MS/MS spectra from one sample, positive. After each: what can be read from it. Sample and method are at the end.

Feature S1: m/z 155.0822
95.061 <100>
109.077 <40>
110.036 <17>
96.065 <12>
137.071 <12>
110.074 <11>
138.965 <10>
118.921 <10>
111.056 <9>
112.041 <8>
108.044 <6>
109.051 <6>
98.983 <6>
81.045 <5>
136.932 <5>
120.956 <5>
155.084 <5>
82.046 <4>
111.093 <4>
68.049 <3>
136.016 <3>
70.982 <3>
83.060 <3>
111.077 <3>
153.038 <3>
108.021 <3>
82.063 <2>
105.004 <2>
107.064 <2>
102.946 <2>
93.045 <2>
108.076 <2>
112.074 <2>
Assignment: Likely formula C7H10N2O2 ([M+H]+, ion C7H11N2O2+). Elutes at 16 s.
Peak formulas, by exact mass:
  81.045: C4H5N2+ loss of C3H6O2
  95.061: C5H7N2+ loss of C2H4O2
  108.044: C6H6NO+ loss of CH5NO
  109.077: C6H9N2+ loss of CH2O2
  111.056: C5H7N2O+ loss of C2H4O
  112.041: C5H6NO2+ loss of C2H5N
  137.071: C7H9N2O+ loss of H2O

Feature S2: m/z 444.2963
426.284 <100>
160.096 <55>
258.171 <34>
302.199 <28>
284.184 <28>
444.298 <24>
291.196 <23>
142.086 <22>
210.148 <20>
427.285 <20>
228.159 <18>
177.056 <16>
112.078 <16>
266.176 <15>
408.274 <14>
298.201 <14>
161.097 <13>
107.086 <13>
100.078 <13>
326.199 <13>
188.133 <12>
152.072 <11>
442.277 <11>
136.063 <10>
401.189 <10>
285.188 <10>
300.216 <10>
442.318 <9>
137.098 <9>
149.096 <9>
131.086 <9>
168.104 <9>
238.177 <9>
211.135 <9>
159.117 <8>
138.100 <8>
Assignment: Ion formula C23H42NO7+; adduct and structure open. Elutes at 247 s.
Peak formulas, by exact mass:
  100.078: C5H10NO+
  107.086: C8H11+
  131.086: C10H11+
  136.063: C4H10NO4+
  137.098: C9H13O+
  142.086: C7H12NO2+
  149.096: C10H13O+
  152.072: C8H10NO2+
  159.117: C12H15+
  168.104: C9H14NO2+
  177.056: C10H9O3+
  211.135: C12H19O3+
  228.159: C12H22NO3+
  258.171: C13H24NO4+
  266.176: C15H24NO3+
  298.201: C16H28NO4+
  300.216: C16H30NO4+
  302.199: C15H28NO5+
  326.199: C17H28NO5+
  408.274: C23H38NO5+ loss of 2 H2O
  426.284: C23H40NO6+ loss of H2O
  444.298: C23H42NO7+ (precursor)

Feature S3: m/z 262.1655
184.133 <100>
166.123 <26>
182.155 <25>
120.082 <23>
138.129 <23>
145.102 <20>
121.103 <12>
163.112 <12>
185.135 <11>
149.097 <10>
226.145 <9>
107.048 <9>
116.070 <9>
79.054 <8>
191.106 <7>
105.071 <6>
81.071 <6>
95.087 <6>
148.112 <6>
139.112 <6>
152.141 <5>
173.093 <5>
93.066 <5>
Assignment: Likely formula C12H23NO5 ([M+H]+, ion C12H24NO5+). Elutes at 158 s.
Peak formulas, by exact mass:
  79.054: C6H7+
  81.071: C6H9+
  95.087: C7H11+
  105.071: C8H9+
  107.048: C7H7O+
  116.070: C5H10NO2+
  120.082: C8H10N+
  121.103: C9H13+
  138.129: C9H16N+
  139.112: C9H15O+
  145.102: C11H13+
  148.112: C10H14N+
  149.097: C10H13O+
  163.112: C11H15O+ loss of CH9NO4
  166.123: C10H16NO+ loss of C2H8O4
  182.155: C11H20NO+ loss of CH4O4
  184.133: C10H18NO2+ loss of C2H6O3
  191.106: C12H15O2+ loss of H9NO3
  226.145: C12H20NO3+ loss of 2 H2O

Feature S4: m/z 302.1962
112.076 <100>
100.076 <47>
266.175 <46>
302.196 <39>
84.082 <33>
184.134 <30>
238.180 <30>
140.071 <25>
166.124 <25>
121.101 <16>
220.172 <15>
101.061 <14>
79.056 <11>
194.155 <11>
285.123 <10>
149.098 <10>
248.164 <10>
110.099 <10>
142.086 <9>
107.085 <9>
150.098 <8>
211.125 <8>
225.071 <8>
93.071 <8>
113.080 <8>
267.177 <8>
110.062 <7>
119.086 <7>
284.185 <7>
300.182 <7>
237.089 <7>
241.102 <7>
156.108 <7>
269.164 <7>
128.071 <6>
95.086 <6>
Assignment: Ion formula C15H28NO5+; adduct and structure open. Elutes at 181 s.
Peak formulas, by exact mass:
  79.056: C6H7+
  84.082: C5H10N+
  93.071: C7H9+
  95.086: C7H11+
  100.076: C5H10NO+
  101.061: C5H9O2+
  107.085: C8H11+
  112.076: C6H10NO+
  119.086: C9H11+
  121.101: C9H13+
  128.071: C6H10NO2+
  140.071: C7H10NO2+
  142.086: C7H12NO2+
  149.098: C10H13O+
  166.124: C10H16NO+
  184.134: C10H18NO2+
  194.155: C12H20NO+
  220.172: C14H22NO+ loss of CH6O4
  238.180: C14H24NO2+ loss of CH2O2 + H2O
  266.175: C15H24NO3+ loss of 2 H2O
  284.185: C15H26NO4+ loss of H2O
  302.196: C15H28NO5+ (precursor)

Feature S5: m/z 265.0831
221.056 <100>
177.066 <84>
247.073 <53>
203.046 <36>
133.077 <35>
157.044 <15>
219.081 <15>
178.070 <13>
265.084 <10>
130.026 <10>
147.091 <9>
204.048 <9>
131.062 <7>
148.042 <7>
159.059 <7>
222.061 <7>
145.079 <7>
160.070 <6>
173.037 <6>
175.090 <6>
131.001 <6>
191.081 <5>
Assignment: Likely formula C12H12N2O5 ([M+H]+, ion C12H13N2O5+). Likely class: Diazanaphthalenes. Elutes at 148 s.
Chance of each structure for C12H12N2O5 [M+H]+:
  temodox, Cc1c(C(=O)OCCO)[n+]([O-])c2ccccc2[n+]1[O-], p=45%
  other, p=55%
Peak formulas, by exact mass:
  131.062: C8H7N2+
  133.077: C8H9N2+
  147.091: C9H11N2+
  177.066: C9H9N2O2+ loss of C3H4O3
  191.081: C10H11N2O2+ loss of C2H2O3
  203.046: C10H7N2O3+ loss of C2H6O2
  221.056: C10H9N2O4+ loss of C2H4O
  247.073: C12H11N2O4+ loss of H2O
  265.084: C12H13N2O5+ (precursor)

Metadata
Organism: Ceratotherium simum simum
Instrument: maXis
Preparation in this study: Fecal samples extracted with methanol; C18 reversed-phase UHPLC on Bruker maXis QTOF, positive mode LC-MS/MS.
Extract: methanol
Method: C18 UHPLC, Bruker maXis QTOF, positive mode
Material: feces
Study: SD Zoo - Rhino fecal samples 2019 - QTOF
